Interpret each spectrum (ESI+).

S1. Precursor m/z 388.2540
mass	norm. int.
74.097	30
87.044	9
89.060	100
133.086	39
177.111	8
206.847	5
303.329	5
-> Fragments: 133.086 C6H13O3+, 89.060 C4H9O2+, 87.044 C4H7O2+. Ion formula C16H38NO9+; adduct and structure open. Likely class: Organooxygen compounds. (p = 1.00). Retention 2.9 min.

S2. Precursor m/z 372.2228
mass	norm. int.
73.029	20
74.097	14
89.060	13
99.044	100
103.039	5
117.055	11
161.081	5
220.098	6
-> Peaks explained: 99.044 C5H7O2+, 89.060 C4H9O2+, 73.029 C3H5O2+. Ion C15H34NO9+, likely [M+NH4]+ of C15H30O9; structure open. (p = 0.96). Retention 2.9 min.
Chance of each structure for C15H30O9 [M+NH4]+: O=C(O)CCOCCOCCOCCOCCOCCOCCO, p=30%; O=C(CCOCCOCCOCCO)OCCOCCOCCO (in silico), p=8%; not listed, p=62%

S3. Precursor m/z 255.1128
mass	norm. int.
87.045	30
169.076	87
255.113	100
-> Ion C15H15N2O2+, likely [M+H]+ of C15H14N2O2; structure open. (p = 0.89). Retention 2.9 min.

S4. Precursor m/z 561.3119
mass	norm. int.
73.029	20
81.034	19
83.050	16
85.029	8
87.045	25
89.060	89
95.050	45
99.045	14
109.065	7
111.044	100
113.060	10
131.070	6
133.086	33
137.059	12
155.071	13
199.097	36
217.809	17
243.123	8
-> Ion formula C24H49O14+; adduct and structure open. This ion alone may not settle the call. (p = 0.93). Retention 2.9 min.

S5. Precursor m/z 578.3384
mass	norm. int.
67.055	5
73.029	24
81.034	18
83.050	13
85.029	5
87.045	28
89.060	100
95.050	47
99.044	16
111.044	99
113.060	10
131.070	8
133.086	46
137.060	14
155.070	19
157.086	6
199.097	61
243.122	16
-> Ion C24H52NO14+, likely [M+NH4]+ of C24H48O14; structure open. (p = 0.93). Retention 3.0 min.

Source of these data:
Source given for the study: environmental samples
Instrument: Q Exactive HF
Preparation in this study: Solid phase extraction of river water on C18, HLB or PPL cartridges; analysis by LC-MS/MS on a Q Exactive HF.
Extract: PPL solid phase extraction
Material: river water dissolved organic matter
Project: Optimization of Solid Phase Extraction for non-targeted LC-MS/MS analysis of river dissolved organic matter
